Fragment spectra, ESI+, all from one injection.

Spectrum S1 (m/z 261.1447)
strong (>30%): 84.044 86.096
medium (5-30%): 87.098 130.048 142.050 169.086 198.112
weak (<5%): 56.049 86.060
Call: Fragments: 198.112 C10H16NO3+, 142.050 C6H8NO3+, 86.096 C5H12N+, 84.044 C4H6NO+. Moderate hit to gamma-Glutamylleucine, CC(C)CC(NC(=O)CCC(N)C(=O)O)C(=O)O; C11H20N2O5 as [M+H]+. The formula is firmer than the structure. Class: Organic acids and derivatives / Carboxylic acids and derivatives. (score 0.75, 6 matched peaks). Retention 113 s.

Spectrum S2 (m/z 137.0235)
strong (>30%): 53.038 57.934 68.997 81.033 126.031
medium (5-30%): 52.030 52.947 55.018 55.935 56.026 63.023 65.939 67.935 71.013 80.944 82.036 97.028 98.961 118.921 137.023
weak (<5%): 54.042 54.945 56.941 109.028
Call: Fragment formulas: 81.033 C5H5O+, 68.997 C3HO2+, 53.038 C4H5+. Composition C7H5O3+; not identified further. Estimated probability 0.99. Retention 114 s.
Chance of each structure for C7H4O3 [M+H]+: furo[3,4-b]pyran-4-one, O=c1ccoc2cocc12 0.10 | furo[3,2-c]pyran-4-one, O=c1occc2occc12 0.04 | none of these 0.86

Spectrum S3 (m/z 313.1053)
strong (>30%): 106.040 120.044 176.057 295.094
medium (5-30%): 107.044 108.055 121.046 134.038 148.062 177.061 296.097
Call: Assigned ions: 295.094 C14H11N6O2+, 176.057 C7H6N5O+, 148.062 C6H6N5+, 120.044 C7H6NO+, 108.055 C5H6N3+, 106.040 C5H4N3+. Formula C14H12N6O3, ion [M+H]+. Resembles Pteroic acid (Nc1nc(=O)c2nc(CNc3ccc(C(=O)O)cc3)cnc2[nH]1) but not peak for peak; possibly an isomer. Class: Organoheterocyclic compounds > Pteridines and derivatives. Retention 148 s.

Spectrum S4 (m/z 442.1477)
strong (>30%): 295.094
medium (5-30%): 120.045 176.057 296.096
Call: Assigned ions: 176.057 C7H6N5O+, 120.045 C7H6NO+. [M+H]+ of C19H19N7O6: folic acid, Nc1nc(=O)c2nc(CNc3ccc(C(=O)NC(CCC(=O)O)C(=O)O)cc3)cnc2[nH]1. Class: Carboxylic acids and derivatives. Estimated probability 0.98. Retention 149 s.
Chance of each structure for C19H19N7O6 [M+H]+: folic acid, Nc1nc(=O)c2nc(CNc3ccc(C(=O)NC(CCC(=O)O)C(=O)O)cc3)cnc2[nH]1 0.98 | none of these 0.02

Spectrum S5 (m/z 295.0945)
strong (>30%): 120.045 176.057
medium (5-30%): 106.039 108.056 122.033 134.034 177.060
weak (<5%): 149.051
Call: Assigned ions: 176.057 C7H6N5O+, 120.045 C7H6NO+, 108.056 C5H6N3+, 106.039 C5H4N3+. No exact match. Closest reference: Pteroic acid, Nc1nc(=O)c2nc(CNc3ccc(C(=O)O)cc3)cnc2[nH]1 ([M+H]+ 313.1044), shifted by -18.0106 (-H2O). Ion formula C14H11N6O2+. The scaffold is a hypothesis. Co-elutes with S3, which gives this ion as a fragment: possibly formed in the source. Retention 150 s.

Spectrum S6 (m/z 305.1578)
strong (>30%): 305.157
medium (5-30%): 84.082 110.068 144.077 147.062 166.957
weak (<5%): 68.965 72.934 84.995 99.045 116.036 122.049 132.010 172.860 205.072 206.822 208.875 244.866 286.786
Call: No annotation. Retention 153 s.

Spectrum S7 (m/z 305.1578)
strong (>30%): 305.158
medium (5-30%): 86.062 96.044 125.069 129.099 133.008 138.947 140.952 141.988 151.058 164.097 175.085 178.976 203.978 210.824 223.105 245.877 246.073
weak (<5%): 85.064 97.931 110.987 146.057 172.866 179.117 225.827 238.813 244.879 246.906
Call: No confident match or formula. Retention 154 s.

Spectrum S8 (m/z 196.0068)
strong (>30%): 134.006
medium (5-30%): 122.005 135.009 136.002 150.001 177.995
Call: Assigned ions: 150.001 C7H4NOS+, 134.006 C7H4NS+, 122.005 C6H4NS+. Likely formula C8H5NO3S ([M+H]+, ion C8H6NO3S+). Estimated probability 0.98. Retention 170 s.
Chance of each structure for C8H5NO3S [M+H]+: 7-oxo-4H-thieno[3,2-b]pyridine-6-carboxylic acid, O=C(O)c1c[nH]c2ccsc2c1=O 0.09 | 4-oxo-7H-thieno[2,3-b]pyridine-5-carboxylic acid, O=C(O)c1c[nH]c2sccc2c1=O 0.03 | none of these 0.88

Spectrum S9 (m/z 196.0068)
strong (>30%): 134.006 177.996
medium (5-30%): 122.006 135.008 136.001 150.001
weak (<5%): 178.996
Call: Main product ions: 150.001 C7H4NOS+, 134.006 C7H4NS+, 122.006 C6H4NS+. Likely formula C8H5NO3S ([M+H]+, ion C8H6NO3S+). Estimated probability 0.98. Retention 171 s.
Chance of each structure for C8H5NO3S [M+H]+: 7-oxo-4H-thieno[3,2-b]pyridine-6-carboxylic acid, O=C(O)c1c[nH]c2ccsc2c1=O 0.09 | 4-oxo-7H-thieno[2,3-b]pyridine-5-carboxylic acid, O=C(O)c1c[nH]c2sccc2c1=O 0.03 | none of these 0.88

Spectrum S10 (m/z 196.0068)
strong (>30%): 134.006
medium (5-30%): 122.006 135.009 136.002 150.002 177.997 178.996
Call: Peaks explained: 150.002 C7H4NOS+, 134.006 C7H4NS+, 122.006 C6H4NS+. Likely formula C8H5NO3S ([M+H]+, ion C8H6NO3S+). Estimated probability 0.98. Retention 174 s.
Chance of each structure for C8H5NO3S [M+H]+: 7-oxo-4H-thieno[3,2-b]pyridine-6-carboxylic acid, O=C(O)c1c[nH]c2ccsc2c1=O 0.09 | 4-oxo-7H-thieno[2,3-b]pyridine-5-carboxylic acid, O=C(O)c1c[nH]c2sccc2c1=O 0.03 | none of these 0.88

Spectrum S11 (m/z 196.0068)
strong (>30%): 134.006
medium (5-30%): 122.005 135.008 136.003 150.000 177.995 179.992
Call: Assigned ions: 150.000 C7H4NOS+, 134.006 C7H4NS+, 122.005 C6H4NS+. Likely formula C8H5NO3S ([M+H]+, ion C8H6NO3S+). Estimated probability 0.98. Retention 175 s.
Chance of each structure for C8H5NO3S [M+H]+: 7-oxo-4H-thieno[3,2-b]pyridine-6-carboxylic acid, O=C(O)c1c[nH]c2ccsc2c1=O 0.09 | 4-oxo-7H-thieno[2,3-b]pyridine-5-carboxylic acid, O=C(O)c1c[nH]c2sccc2c1=O 0.03 | none of these 0.88

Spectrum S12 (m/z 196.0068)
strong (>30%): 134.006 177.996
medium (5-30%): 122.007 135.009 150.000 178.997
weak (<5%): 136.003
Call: Assigned ions: 150.000 C7H4NOS+, 134.006 C7H4NS+, 122.007 C6H4NS+. Likely formula C8H5NO3S ([M+H]+, ion C8H6NO3S+). Estimated probability 0.98. Retention 176 s.
Chance of each structure for C8H5NO3S [M+H]+: 7-oxo-4H-thieno[3,2-b]pyridine-6-carboxylic acid, O=C(O)c1c[nH]c2ccsc2c1=O 0.09 | 4-oxo-7H-thieno[2,3-b]pyridine-5-carboxylic acid, O=C(O)c1c[nH]c2sccc2c1=O 0.03 | none of these 0.88

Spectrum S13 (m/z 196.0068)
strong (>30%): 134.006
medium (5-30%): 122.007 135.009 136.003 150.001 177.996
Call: Likely formula C8H5NO3S ([M+H]+, ion C8H6NO3S+). Estimated probability 0.98. Retention 177 s.
Chance of each structure for C8H5NO3S [M+H]+: 7-oxo-4H-thieno[3,2-b]pyridine-6-carboxylic acid, O=C(O)c1c[nH]c2ccsc2c1=O 0.09 | 4-oxo-7H-thieno[2,3-b]pyridine-5-carboxylic acid, O=C(O)c1c[nH]c2sccc2c1=O 0.03 | none of these 0.88

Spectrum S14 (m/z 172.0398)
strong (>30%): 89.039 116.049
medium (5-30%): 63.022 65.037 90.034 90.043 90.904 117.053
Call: Peaks explained: 116.049 C8H6N+, 90.034 C6H4N+, 89.039 C7H5+, 63.022 C5H3+. Composition C10H6NO2+; not identified further. Estimated probability 0.95. Retention 177 s.

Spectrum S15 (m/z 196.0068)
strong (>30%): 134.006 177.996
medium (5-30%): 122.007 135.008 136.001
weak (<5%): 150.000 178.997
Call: Peaks explained: 150.000 C7H4NOS+, 134.006 C7H4NS+, 122.007 C6H4NS+. Likely formula C8H5NO3S ([M+H]+, ion C8H6NO3S+). Estimated probability 0.97. Retention 178 s.
Chance of each structure for C8H5NO3S [M+H]+: 7-oxo-4H-thieno[3,2-b]pyridine-6-carboxylic acid, O=C(O)c1c[nH]c2ccsc2c1=O 0.09 | 4-oxo-7H-thieno[2,3-b]pyridine-5-carboxylic acid, O=C(O)c1c[nH]c2sccc2c1=O 0.03 | none of these 0.88

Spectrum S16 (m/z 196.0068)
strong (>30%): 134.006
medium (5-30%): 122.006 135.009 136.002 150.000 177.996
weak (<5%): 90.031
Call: Likely formula C8H5NO3S ([M+H]+, ion C8H6NO3S+). Estimated probability 0.97. Retention 179 s.
Chance of each structure for C8H5NO3S [M+H]+: 7-oxo-4H-thieno[3,2-b]pyridine-6-carboxylic acid, O=C(O)c1c[nH]c2ccsc2c1=O 0.09 | 4-oxo-7H-thieno[2,3-b]pyridine-5-carboxylic acid, O=C(O)c1c[nH]c2sccc2c1=O 0.03 | none of these 0.88

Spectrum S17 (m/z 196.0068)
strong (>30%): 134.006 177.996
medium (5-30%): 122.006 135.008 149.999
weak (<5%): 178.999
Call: Fragments: 134.006 C7H4NS+, 122.006 C6H4NS+. Likely formula C8H5NO3S ([M+H]+, ion C8H6NO3S+). Estimated probability 0.98. Retention 180 s.
Chance of each structure for C8H5NO3S [M+H]+: 7-oxo-4H-thieno[3,2-b]pyridine-6-carboxylic acid, O=C(O)c1c[nH]c2ccsc2c1=O 0.09 | 4-oxo-7H-thieno[2,3-b]pyridine-5-carboxylic acid, O=C(O)c1c[nH]c2sccc2c1=O 0.03 | none of these 0.88

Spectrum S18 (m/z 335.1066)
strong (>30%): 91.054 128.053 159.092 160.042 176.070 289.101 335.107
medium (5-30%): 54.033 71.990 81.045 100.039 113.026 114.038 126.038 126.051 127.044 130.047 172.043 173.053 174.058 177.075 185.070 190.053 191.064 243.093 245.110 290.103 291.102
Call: Tentative: Penicillin G (C16H18N2O4S, [M+H]+), CC1(C)SC2C(NC(=O)Cc3ccccc3)C(=O)N2C1C(=O)O, or a close isomer. Class: Organic acids and derivatives / Carboxylic acids and derivatives. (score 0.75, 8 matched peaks). Retention 180 s.

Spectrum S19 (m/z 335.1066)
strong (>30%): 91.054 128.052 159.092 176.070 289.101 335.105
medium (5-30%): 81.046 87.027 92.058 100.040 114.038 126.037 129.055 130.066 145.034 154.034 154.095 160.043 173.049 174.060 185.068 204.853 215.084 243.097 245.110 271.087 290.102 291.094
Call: The precursor loses CH2O2 (formic acid (or H2O + CO)) to 289.101. Characteristic ions: 91.054 benzyl/tropylium. [M+H]+ of C16H18N2O4S. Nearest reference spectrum Penicillin G, CC1(C)SC2C(NC(=O)Cc3ccccc3)C(=O)N2C1C(=O)O; the fit is partial, so an isomer is as likely. (Organic acids and derivatives / Carboxylic acids and derivatives). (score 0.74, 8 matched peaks). Retention 181 s.

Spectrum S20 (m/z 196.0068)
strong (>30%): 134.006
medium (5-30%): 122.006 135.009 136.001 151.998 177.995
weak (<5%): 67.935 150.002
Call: Peaks explained: 134.006 C7H4NS+, 122.006 C6H4NS+. Likely formula C8H5NO3S ([M+H]+, ion C8H6NO3S+). Estimated probability 0.96. Retention 184 s.
Chance of each structure for C8H5NO3S [M+H]+: 7-oxo-4H-thieno[3,2-b]pyridine-6-carboxylic acid, O=C(O)c1c[nH]c2ccsc2c1=O 0.09 | 4-oxo-7H-thieno[2,3-b]pyridine-5-carboxylic acid, O=C(O)c1c[nH]c2sccc2c1=O 0.03 | none of these 0.88

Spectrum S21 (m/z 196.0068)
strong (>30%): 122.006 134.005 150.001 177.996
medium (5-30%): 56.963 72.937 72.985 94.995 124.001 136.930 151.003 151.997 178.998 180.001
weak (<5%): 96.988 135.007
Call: Fragment formulas: 150.001 C7H4NOS+, 134.005 C7H4NS+, 122.006 C6H4NS+. Likely formula C8H5NO3S ([M+H]+, ion C8H6NO3S+). Estimated probability 0.98. Retention 193 s.

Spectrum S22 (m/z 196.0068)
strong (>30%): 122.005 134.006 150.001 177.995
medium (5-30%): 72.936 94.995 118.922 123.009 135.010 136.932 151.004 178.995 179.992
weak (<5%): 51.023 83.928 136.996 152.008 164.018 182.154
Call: Main product ions: 150.001 C7H4NOS+, 122.005 C6H4NS+. Likely formula C8H5NO3S ([M+H]+, ion C8H6NO3S+). Estimated probability 0.97. Retention 194 s.

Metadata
Organism: Mus musculus
Instrument: 1200 series LC/MSD SL
Preparation in this study: Acetonitrile extraction of agarose co-culture of murine fallopian tube cells and ovarian tissue; LC-MS/MS on an Agilent 1200 series LC/MSD SL.
Run details: extract: acetonitrile; material: co-culture of fallopian tube cells and ovarian tissue in agarose
Dataset: Norepinephrine extraction from mouse ovary
